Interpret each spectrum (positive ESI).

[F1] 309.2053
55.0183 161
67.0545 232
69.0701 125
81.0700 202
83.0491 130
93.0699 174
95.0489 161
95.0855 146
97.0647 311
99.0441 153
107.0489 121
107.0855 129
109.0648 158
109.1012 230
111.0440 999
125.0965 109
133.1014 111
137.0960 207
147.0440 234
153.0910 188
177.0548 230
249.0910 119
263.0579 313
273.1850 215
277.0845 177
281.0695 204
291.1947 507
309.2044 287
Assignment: The ion is C18H29O4+. Elutes at 275 s.
Peak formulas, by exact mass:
  55.0183 C3H3O+
  67.0545 C5H7+
  69.0701 C5H9+
  81.0700 C6H9+
  83.0491 C5H7O+
  93.0699 C7H9+
  95.0489 C6H7O+
  95.0855 C7H11+
  97.0647 C6H9O+
  99.0441 C5H7O2+
  107.0489 C7H7O+
  107.0855 C8H11+
  109.0648 C7H9O+
  109.1012 C8H13+
  111.0440 C6H7O2+ (C12H22O2 lost)
  125.0965 C8H13O+ (C10H16O3 lost)
  133.1014 C10H13+ (C8H16O4 lost)
  137.0960 C9H13O+ (C9H16O3 lost)
  147.0440 C9H7O2+ (C9H22O2 lost)
  153.0910 C9H13O2+ (C9H16O2 lost)
  273.1850 C18H25O2+ (2 H2O lost)
  291.1947 C18H27O3+ (H2O lost)
  309.2044 C18H29O4+ precursor

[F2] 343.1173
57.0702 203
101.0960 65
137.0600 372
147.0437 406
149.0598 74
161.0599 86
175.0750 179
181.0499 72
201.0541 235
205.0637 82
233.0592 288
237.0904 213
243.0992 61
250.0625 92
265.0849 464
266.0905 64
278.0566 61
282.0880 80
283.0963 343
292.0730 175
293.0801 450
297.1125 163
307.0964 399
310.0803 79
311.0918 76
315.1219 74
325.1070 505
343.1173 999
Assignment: The ion is C19H19O6+. Elutes at 283 s.
Peak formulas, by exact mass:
  57.0702 C4H9+
  137.0600 C8H9O2+
  147.0437 C9H7O2+ (C10H12O4 lost)
  149.0598 C9H9O2+ (C10H10O4 lost)
  161.0599 C10H9O2+ (C9H10O4 lost)
  175.0750 C11H11O2+ (C8H8O4 lost)
  181.0499 C9H9O4+ (C10H10O2 lost)
  201.0541 C12H9O3+ (C7H10O3 lost)
  205.0637 C15H9O+ (C4H10O5 lost)
  233.0592 C16H9O2+ (C3H10O4 lost)
  237.0904 C16H13O2+ (C3H6O4 lost)
  250.0625 C16H10O3+•
  265.0849 C17H13O3+ (C2H6O3 lost)
  278.0566 C17H10O4+•
  282.0880 C17H14O4+•
  283.0963 C17H15O4+ (C2H4O2 lost)
  292.0730 C18H12O4+•
  293.0801 C18H13O4+ (CH6O2 lost)
  297.1125 C18H17O4+ (CH2O2 lost)
  307.0964 C19H15O4+ (2 H2O lost)
  311.0918 C18H15O5+ (CH4O lost)
  315.1219 C18H19O5+ (CO lost)
  325.1070 C19H17O5+ (H2O lost)
  343.1173 C19H19O6+ precursor

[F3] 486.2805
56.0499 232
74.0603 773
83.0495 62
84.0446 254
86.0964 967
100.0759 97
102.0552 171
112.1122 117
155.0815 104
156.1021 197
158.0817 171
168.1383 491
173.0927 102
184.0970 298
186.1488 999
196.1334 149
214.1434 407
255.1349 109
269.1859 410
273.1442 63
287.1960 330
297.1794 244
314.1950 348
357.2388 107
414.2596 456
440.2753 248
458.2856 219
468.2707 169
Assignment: Likely formula C23H39N3O8 ([M+H]+, ion C23H40N3O8+). Likely class: Peptidomimetics. Elutes at 274 s.
Peak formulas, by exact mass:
  56.0499 C3H6N+
  74.0603 C3H8NO+
  83.0495 C5H7O+
  84.0446 C4H6NO+
  86.0964 C5H12N+
  100.0759 C5H10NO+
  102.0552 C4H8NO2+
  112.1122 C7H14N+
  155.0815 C7H11N2O2+
  156.1021 C8H14NO2+
  158.0817 C7H12NO3+
  168.1383 C10H18NO+
  173.0927 C7H13N2O3+
  184.0970 C9H14NO3+
  186.1488 C10H20NO2+
  196.1334 C11H18NO2+
  214.1434 C11H20NO3+
  269.1859 C14H25N2O3+
  273.1442 C12H21N2O5+
  287.1960 C14H27N2O4+ (C9H13NO4 lost)
  314.1950 C16H28NO5+ (C7H12N2O3 lost)
  357.2388 C18H33N2O5+ (C5H7NO3 lost)
  414.2596 C20H36N3O6+ (C3H4O2 lost)
  440.2753 C22H38N3O6+ (CH2O2 lost)
  458.2856 C22H40N3O7+ (CO lost)
  468.2707 C23H38N3O7+ (H2O lost)
Structure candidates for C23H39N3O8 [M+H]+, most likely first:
  Sarcodon scabrosus Depsipeptide, CCC(C)C1NC(=O)C(C(C)C)OC(=O)C(C(C)O)NC(=O)C(C)NC(=O)C(C(C)C)OC1=O, p=7%
  Roseotoxin S, CCC(C)C1N=C(O)C(C(C)C)OC(=O)C(C)N=C(O)C(C(C)O)N=C(O)C(C(C)C)OC1=O, p=6%
  CC(C)CC1NC(=O)C(C(C)C)OC(=O)C(C(C)O)NC(=O)C(C)NC(=O)C(C(C)C)OC1=O (in silico), p=4%
  none of these, p=83%

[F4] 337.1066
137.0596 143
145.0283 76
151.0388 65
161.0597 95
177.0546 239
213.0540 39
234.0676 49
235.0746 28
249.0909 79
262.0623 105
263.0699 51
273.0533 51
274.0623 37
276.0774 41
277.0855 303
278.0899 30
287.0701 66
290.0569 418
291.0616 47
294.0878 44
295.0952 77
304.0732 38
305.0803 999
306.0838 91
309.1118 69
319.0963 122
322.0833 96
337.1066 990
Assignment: The ion is C20H17O5+. Elutes at 284 s.
Peak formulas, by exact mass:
  137.0596 C8H9O2+
  145.0283 C9H5O2+ (C11H12O3 lost)
  151.0388 C8H7O3+ (C12H10O2 lost)
  161.0597 C10H9O2+ (C10H8O3 lost)
  177.0546 C10H9O3+ (C10H8O2 lost)
  249.0909 C17H13O2+ (C3H4O3 lost)
  262.0623 C17H10O3+•
  263.0699 C17H11O3+ (C3H6O2 lost)
  277.0855 C18H13O3+ (C2H4O2 lost)
  287.0701 C19H11O3+ (CH6O2 lost)
  290.0569 C18H10O4+•
  295.0952 C18H15O4+ (C2H2O lost)
  305.0803 C19H13O4+ (CH4O lost)
  309.1118 C19H17O4+ (CO lost)
  319.0963 C20H15O4+ (H2O lost)
  337.1066 C20H17O5+ precursor

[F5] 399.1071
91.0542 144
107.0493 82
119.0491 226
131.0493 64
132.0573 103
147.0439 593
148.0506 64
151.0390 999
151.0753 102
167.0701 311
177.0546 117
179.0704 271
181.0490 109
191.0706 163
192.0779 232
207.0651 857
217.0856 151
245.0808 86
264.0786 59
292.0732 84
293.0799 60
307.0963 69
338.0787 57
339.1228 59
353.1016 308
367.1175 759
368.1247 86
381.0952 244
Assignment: The ion is C21H19O8+. Elutes at 279 s.
Peak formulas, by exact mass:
  91.0542 C7H7+
  107.0493 C7H7O+
  119.0491 C8H7O+
  131.0493 C9H7O+
  132.0573 C9H8O+•
  147.0439 C9H7O2+
  151.0390 C8H7O3+
  151.0753 C9H11O2+
  167.0701 C9H11O3+
  177.0546 C10H9O3+
  179.0704 C10H11O3+
  181.0490 C9H9O4+
  191.0706 C11H11O3+
  192.0779 C11H12O3+•
  207.0651 C11H11O4+ (C10H8O4 lost)
  217.0856 C13H13O3+ (C8H6O5 lost)
  245.0808 C14H13O4+ (C7H6O4 lost)
  293.0799 C18H13O4+ (C3H6O4 lost)
  307.0963 C19H15O4+ (C2H4O4 lost)
  353.1016 C20H17O6+ (CH2O2 lost)
  381.0952 C21H17O7+ (H2O lost)

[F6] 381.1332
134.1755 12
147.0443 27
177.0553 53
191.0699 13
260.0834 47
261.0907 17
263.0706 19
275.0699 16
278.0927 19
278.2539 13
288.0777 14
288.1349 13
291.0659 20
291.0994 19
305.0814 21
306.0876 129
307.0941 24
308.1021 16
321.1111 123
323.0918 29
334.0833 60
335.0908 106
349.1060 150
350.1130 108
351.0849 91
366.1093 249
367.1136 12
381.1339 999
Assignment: The ion is C22H21O6+. Elutes at 279 s.
Peak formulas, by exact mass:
  147.0443 C9H7O2+
  177.0553 C10H9O3+
  191.0699 C11H11O3+ (C11H10O3 lost)
  260.0834 C18H12O2+•
  261.0907 C18H13O2+ (C4H8O4 lost)
  263.0706 C17H11O3+ (C5H10O3 lost)
  275.0699 C18H11O3+ (C4H10O3 lost)
  291.0659 C18H11O4+ (C4H10O2 lost)
  305.0814 C19H13O4+ (C3H8O2 lost)
  306.0876 C19H14O4+•
  321.1111 C20H17O4+ (C2H4O2 lost)
  323.0918 C19H15O5+ (C3H6O lost)
  334.0833 C20H14O5+•
  335.0908 C20H15O5+ (C2H6O lost)
  349.1060 C21H17O5+ (CH4O lost)
  351.0849 C20H15O6+ (C2H6 lost)
  366.1093 C21H18O6+•
  381.1339 C22H21O6+ precursor

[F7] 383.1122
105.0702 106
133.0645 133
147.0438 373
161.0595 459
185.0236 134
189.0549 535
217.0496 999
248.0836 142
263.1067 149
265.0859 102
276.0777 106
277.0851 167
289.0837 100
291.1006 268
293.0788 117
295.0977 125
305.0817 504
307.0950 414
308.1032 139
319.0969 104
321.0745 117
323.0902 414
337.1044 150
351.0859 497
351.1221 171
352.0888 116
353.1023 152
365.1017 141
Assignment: No annotation. Elutes at 275 s.

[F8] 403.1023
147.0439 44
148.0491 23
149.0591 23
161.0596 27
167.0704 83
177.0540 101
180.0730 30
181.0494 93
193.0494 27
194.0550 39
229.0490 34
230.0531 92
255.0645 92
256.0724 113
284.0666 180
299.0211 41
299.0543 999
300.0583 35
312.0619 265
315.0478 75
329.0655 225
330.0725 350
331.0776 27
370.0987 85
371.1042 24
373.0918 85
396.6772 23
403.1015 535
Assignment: Likely formula C20H18O9 ([M+H]+, ion C20H19O9+). Elutes at 271 s.
Peak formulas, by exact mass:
  147.0439 C9H7O2+
  167.0704 C9H11O3+
  177.0540 C10H9O3+
  181.0494 C9H9O4+
  255.0645 C15H11O4+ (C5H8O5 lost)
  256.0724 C15H12O4+•
  299.0543 C16H11O6+ (C4H8O3 lost)
  312.0619 C17H12O6+•
  329.0655 C17H13O7+ (C3H6O2 lost)
  330.0725 C17H14O7+•
  373.0918 C19H17O8+ (CH2O lost)
  403.1015 C20H19O9+ precursor

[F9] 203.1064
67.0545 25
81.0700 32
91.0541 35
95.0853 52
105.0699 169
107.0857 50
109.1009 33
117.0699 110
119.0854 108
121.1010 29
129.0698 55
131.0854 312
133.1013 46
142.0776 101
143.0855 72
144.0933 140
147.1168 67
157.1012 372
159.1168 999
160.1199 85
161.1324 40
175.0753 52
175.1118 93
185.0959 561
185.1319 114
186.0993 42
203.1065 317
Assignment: The ion is C13H15O2+. Elutes at 278 s.
Peak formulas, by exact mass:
  95.0853 C7H11+ (C6H4O2 lost)
  105.0699 C8H9+ (C5H6O2 lost)
  107.0857 C8H11+ (C5H4O2 lost)
  117.0699 C9H9+ (C4H6O2 lost)
  119.0854 C9H11+ (C4H4O2 lost)
  129.0698 C10H9+ (C3H6O2 lost)
  131.0854 C10H11+ (C3H4O2 lost)
  133.1013 C10H13+ (C3H2O2 lost)
  142.0776 C11H10+•
  143.0855 C11H11+ (C2H4O2 lost)
  144.0933 C11H12+•
  147.1168 C11H15+ (C2O2 lost)
  157.1012 C12H13+ (CH2O2 lost)
  159.1168 C12H15+ (CO2 lost)
  175.0753 C11H11O2+ (C2H4 lost)
  175.1118 C12H15O+ (CO lost)
  185.0959 C13H13O+ (H2O lost)
  203.1065 C13H15O2+ precursor

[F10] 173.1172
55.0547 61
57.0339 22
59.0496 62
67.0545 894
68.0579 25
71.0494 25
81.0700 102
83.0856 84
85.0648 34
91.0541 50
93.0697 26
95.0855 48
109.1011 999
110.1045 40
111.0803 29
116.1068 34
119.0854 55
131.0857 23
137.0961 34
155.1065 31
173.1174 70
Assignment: The ion is C9H17O3+. Elutes at 268 s.
Peak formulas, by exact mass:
  55.0547 C4H7+ (C5H10O3 lost)
  59.0496 C3H7O+ (C6H10O2 lost)
  67.0545 C5H7+ (C4H10O3 lost)
  81.0700 C6H9+ (C3H8O3 lost)
  83.0856 C6H11+ (C3H6O3 lost)
  91.0541 C7H7+ (C2H10O3 lost)
  95.0855 C7H11+ (C2H6O3 lost)
  109.1011 C8H13+ (CH2O2 + H2O lost)
  119.0854 C9H11+ (3 H2O lost)
  173.1174 C9H17O3+ precursor

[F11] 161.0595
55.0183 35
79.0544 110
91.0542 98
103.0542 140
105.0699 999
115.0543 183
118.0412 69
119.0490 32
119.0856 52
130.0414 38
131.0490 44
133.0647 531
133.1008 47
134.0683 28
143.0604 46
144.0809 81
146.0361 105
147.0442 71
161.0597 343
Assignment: The ion is C10H9O2+. Co-elutes with F7, which gives this ion as a fragment: possibly formed in the source. Elutes at 272 s.
Peak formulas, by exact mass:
  79.0544 C6H7+ (C4H2O2 lost)
  91.0542 C7H7+ (C3H2O2 lost)
  103.0542 C8H7+ (C2H2O2 lost)
  105.0699 C8H9+ (C2O2 lost)
  115.0543 C9H7+ (CH2O2 lost)
  131.0490 C9H7O+ (CH2O lost)
  133.0647 C9H9O+ (CO lost)
  146.0361 C9H6O2+•
  147.0442 C9H7O2+ (CH2 lost)
  161.0597 C10H9O2+ precursor

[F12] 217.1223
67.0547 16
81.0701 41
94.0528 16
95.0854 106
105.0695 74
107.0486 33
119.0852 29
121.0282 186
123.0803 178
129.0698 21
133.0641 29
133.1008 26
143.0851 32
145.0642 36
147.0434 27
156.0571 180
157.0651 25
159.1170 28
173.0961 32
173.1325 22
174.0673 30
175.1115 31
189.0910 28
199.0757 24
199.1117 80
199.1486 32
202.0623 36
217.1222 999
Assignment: The ion is C14H17O2+. Elutes at 280 s.
Peak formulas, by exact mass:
  67.0547 C5H7+ (C9H10O2 lost)
  81.0701 C6H9+ (C8H8O2 lost)
  95.0854 C7H11+ (C7H6O2 lost)
  105.0695 C8H9+ (C6H8O2 lost)
  107.0486 C7H7O+ (C7H10O lost)
  119.0852 C9H11+ (C5H6O2 lost)
  121.0282 C7H5O2+ (C7H12 lost)
  123.0803 C8H11O+ (C6H6O lost)
  129.0698 C10H9+ (C4H8O2 lost)
  133.0641 C9H9O+ (C5H8O lost)
  133.1008 C10H13+ (C4H4O2 lost)
  143.0851 C11H11+ (C3H6O2 lost)
  145.0642 C10H9O+ (C4H8O lost)
  147.0434 C9H7O2+ (C5H10 lost)
  156.0571 C11H8O+•
  157.0651 C11H9O+ (C3H8O lost)
  159.1170 C12H15+ (C2H2O2 lost)
  173.0961 C12H13O+ (C2H4O lost)
  173.1325 C13H17+ (CO2 lost)
  174.0673 C11H10O2+•
  175.1115 C12H15O+ (C2H2O lost)
  189.0910 C12H13O2+ (C2H4 lost)
  199.1117 C14H15O+ (H2O lost)
  217.1222 C14H17O2+ precursor

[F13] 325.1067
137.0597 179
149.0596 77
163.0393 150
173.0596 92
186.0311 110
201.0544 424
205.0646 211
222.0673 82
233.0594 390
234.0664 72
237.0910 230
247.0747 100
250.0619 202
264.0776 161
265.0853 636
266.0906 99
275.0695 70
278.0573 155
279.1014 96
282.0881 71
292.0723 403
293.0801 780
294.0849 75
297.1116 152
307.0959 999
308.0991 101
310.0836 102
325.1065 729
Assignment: The ion is C19H17O5+. Elutes at 280 s.
Peak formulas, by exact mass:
  137.0597 C8H9O2+ (C11H8O3 lost)
  149.0596 C9H9O2+ (C10H8O3 lost)
  163.0393 C9H7O3+ (C10H10O2 lost)
  173.0596 C11H9O2+ (C8H8O3 lost)
  186.0311 C11H6O3+•
  201.0544 C12H9O3+ (C7H8O2 lost)
  205.0646 C15H9O+ (C4H8O4 lost)
  233.0594 C16H9O2+ (C3H8O3 lost)
  237.0910 C16H13O2+ (C3H4O3 lost)
  247.0747 C17H11O2+ (C2H6O3 lost)
  250.0619 C16H10O3+•
  264.0776 C17H12O3+•
  265.0853 C17H13O3+ (C2H4O2 lost)
  275.0695 C18H11O3+ (CH6O2 lost)
  278.0573 C17H10O4+•
  279.1014 C18H15O3+ (CH2O2 lost)
  292.0723 C18H12O4+•
  293.0801 C18H13O4+ (CH4O lost)
  297.1116 C18H17O4+ (CO lost)
  307.0959 C19H15O4+ (H2O lost)
  310.0836 C18H14O5+•
  325.1065 C19H17O5+ precursor

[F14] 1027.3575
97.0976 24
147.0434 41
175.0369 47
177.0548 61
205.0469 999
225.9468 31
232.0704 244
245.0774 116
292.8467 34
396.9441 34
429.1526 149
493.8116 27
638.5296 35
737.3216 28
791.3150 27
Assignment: Unassigned. Elutes at 275 s.

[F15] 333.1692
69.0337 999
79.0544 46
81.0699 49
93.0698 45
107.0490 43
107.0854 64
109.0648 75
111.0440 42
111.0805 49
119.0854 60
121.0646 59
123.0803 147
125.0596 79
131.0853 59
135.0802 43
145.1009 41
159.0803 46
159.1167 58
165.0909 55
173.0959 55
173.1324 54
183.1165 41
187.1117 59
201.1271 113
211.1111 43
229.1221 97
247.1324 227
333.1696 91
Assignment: The ion is C19H25O5+. Elutes at 277 s.
Peak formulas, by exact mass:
  69.0337 C4H5O+
  79.0544 C6H7+
  81.0699 C6H9+
  93.0698 C7H9+
  107.0490 C7H7O+
  107.0854 C8H11+
  109.0648 C7H9O+
  111.0440 C6H7O2+
  111.0805 C7H11O+
  119.0854 C9H11+
  121.0646 C8H9O+
  123.0803 C8H11O+
  125.0596 C7H9O2+
  131.0853 C10H11+
  135.0802 C9H11O+ (C10H14O4 lost)
  145.1009 C11H13+ (C8H12O5 lost)
  159.0803 C11H11O+ (C8H14O4 lost)
  159.1167 C12H15+ (C7H10O5 lost)
  165.0909 C10H13O2+ (C9H12O3 lost)
  173.0959 C12H13O+ (C7H12O4 lost)
  173.1324 C13H17+ (C6H8O5 lost)
  183.1165 C14H15+ (C5H10O5 lost)
  187.1117 C13H15O+ (C6H10O4 lost)
  201.1271 C14H17O+ (C5H8O4 lost)
  211.1111 C15H15O+ (C4H10O4 lost)
  229.1221 C15H17O2+ (C4H8O3 lost)
  247.1324 C15H19O3+ (C4H6O2 lost)
  333.1696 C19H25O5+ precursor

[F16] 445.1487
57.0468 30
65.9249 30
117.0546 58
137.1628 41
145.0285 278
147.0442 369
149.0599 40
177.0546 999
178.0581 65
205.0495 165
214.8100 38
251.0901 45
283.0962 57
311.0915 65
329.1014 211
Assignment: Likely formula C23H24O9 ([M+H]+, ion C23H25O9+). Elutes at 268 s.
Peak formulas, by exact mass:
  117.0546 C5H9O3+
  145.0285 C9H5O2+
  147.0442 C9H7O2+
  149.0599 C9H9O2+
  177.0546 C10H9O3+
  205.0495 C11H9O4+
  283.0962 C17H15O4+ (C6H10O5 lost)
  311.0915 C18H15O5+ (C5H10O4 lost)
  329.1014 C18H17O6+ (C5H8O3 lost)
Structure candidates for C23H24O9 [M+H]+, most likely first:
  Diferuloyl glycerol, COc1cc(C=CC(=O)OCC(O)COC(=O)C=Cc2ccc(O)c(OC)c2)ccc1O, p=14%
  COc1cc(C=CC(=O)C(O)(C(=O)C=Cc2ccc(O)c(OC)c2)C(O)CO)ccc1O (in silico), p=13%
  none of these, p=73%

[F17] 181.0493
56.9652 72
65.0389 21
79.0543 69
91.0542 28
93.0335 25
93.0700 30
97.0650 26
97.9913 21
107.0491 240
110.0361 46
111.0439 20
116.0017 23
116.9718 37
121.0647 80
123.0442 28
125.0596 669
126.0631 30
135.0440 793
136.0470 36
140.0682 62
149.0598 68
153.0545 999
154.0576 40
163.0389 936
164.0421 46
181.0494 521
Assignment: The ion is C9H9O4+. Elutes at 269 s.
Peak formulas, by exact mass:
  79.0543 C6H7+ (C3H2O4 lost)
  107.0491 C7H7O+ (C2H2O3 lost)
  125.0596 C7H9O2+ (C2O2 lost)
  135.0440 C8H7O2+ (CH2O2 lost)
  153.0545 C8H9O3+ (CO lost)
  163.0389 C9H7O3+ (H2O lost)
  181.0494 C9H9O4+ precursor

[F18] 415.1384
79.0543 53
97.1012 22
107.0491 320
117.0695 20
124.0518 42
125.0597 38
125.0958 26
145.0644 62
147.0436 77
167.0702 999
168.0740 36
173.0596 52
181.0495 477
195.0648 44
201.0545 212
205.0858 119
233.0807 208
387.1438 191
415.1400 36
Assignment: The ion is C22H23O8+. Elutes at 278 s.
Peak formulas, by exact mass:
  79.0543 C6H7+
  107.0491 C7H7O+
  145.0644 C10H9O+
  147.0436 C9H7O2+
  167.0702 C9H11O3+
  173.0596 C11H9O2+
  181.0495 C9H9O4+
  195.0648 C10H11O4+
  201.0545 C12H9O3+
  205.0858 C12H13O3+
  233.0807 C13H13O4+ (C9H10O4 lost)
  387.1438 C21H23O7+ (CO lost)
  415.1400 C22H23O8+ precursor
Structure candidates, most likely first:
  COc1cc(C=C(C=O)C(C=O)=Cc2cc(OC)c(O)c(OC)c2)cc(OC)c1O as [M+H]+, p=19%
  C=C(C(=O)c1cc(OC)c(O)c(OC)c1)C(CO)C(=O)c1cc(OC)c(O)c(OC)c1 as [M+H-H2O]+, p=7%
  COc1cc(C2OC(=O)C3C(c4cc(OC)c(O)c(OC)c4)OCC23)cc(OC)c1O as [M+H-H2O]+ (in silico), p=4%
  none of these, p=70%

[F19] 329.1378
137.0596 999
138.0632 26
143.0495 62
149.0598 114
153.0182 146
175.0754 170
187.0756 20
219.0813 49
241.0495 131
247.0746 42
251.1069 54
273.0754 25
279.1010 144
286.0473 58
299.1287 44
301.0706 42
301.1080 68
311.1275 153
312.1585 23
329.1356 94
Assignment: The ion is C19H21O5+. Elutes at 288 s.
Peak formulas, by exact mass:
  137.0596 C8H9O2+ (C11H12O3 lost)
  143.0495 C10H7O+ (C9H14O4 lost)
  149.0598 C9H9O2+ (C10H12O3 lost)
  153.0182 C7H5O4+ (C12H16O lost)
  175.0754 C11H11O2+ (C8H10O3 lost)
  241.0495 C14H9O4+ (C5H12O lost)
  247.0746 C17H11O2+ (C2H10O3 lost)
  251.1069 C17H15O2+ (C2H6O3 lost)
  279.1010 C18H15O3+ (CH6O2 lost)
  299.1287 C18H19O4+ (CH2O lost)
  301.1080 C17H17O5+ (C2H4 lost)
  311.1275 C19H19O4+ (H2O lost)
  329.1356 C19H21O5+ precursor

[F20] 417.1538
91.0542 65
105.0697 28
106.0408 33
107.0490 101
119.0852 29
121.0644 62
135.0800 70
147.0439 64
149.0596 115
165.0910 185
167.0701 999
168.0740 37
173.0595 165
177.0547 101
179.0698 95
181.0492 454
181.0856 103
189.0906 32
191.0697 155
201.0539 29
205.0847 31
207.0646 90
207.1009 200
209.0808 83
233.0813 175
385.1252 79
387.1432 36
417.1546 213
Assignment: The ion is C22H25O8+. Likely class: Furanoid lignans. Elutes at 274 s.
Peak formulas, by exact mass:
  91.0542 C7H7+
  107.0490 C7H7O+
  121.0644 C8H9O+
  135.0800 C9H11O+
  147.0439 C9H7O2+
  149.0596 C9H9O2+
  165.0910 C10H13O2+
  167.0701 C9H11O3+
  173.0595 C11H9O2+
  177.0547 C10H9O3+
  179.0698 C10H11O3+
  181.0492 C9H9O4+
  181.0856 C10H13O3+
  191.0697 C11H11O3+
  207.0646 C11H11O4+
  207.1009 C12H15O3+
  209.0808 C11H13O4+
  233.0813 C13H13O4+ (C9H12O4 lost)
  417.1546 C22H25O8+ precursor
Structure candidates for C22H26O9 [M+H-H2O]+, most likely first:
  Ciwujiatone, COc1cc(C(=O)C2COC(c3cc(OC)c(O)c(OC)c3)C2CO)cc(OC)c1O, p=49%
  none of these, p=51%

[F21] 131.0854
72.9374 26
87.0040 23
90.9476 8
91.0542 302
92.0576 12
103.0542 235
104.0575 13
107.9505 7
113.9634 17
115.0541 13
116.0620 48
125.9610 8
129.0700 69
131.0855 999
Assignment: The ion is C10H11+. Elutes at 276 s.
Peak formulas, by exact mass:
  91.0542 C7H7+ (C3H4 lost)
  103.0542 C8H7+ (C2H4 lost)
  115.0541 C9H7+ (CH4 lost)
  116.0620 C9H8+•
  131.0855 C10H11+ precursor

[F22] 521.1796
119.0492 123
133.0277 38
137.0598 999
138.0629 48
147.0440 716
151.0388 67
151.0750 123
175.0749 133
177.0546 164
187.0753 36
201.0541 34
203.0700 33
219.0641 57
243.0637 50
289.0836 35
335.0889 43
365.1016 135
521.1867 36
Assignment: Likely formula C29H28O9 ([M+H]+, ion C29H29O9+). Elutes at 265 s.
Peak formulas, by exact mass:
  119.0492 C8H7O+
  137.0598 C8H9O2+
  147.0440 C9H7O2+
  151.0388 C8H7O3+
  151.0750 C9H11O2+
  175.0749 C11H11O2+
  177.0546 C10H9O3+
  219.0641 C12H11O4+
  365.1016 C21H17O6+ (C8H12O3 lost)

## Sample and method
Source given for the study: C57BL/6N
Instrument: Q Exactive
Study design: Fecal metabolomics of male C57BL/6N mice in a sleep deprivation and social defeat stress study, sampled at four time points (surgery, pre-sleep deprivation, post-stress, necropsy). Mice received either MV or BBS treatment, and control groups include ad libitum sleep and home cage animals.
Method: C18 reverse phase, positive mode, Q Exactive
Latitude and longitude as deposited: 42.06 N, 87.67 W
Material: rodent bedding
Time: necropsy
Extract: methanol-water (1:1)
Data set: ONR Primary - Stool
Keywords: sleep, GNPS, ONR, Stool, Metabolomics
MassIVE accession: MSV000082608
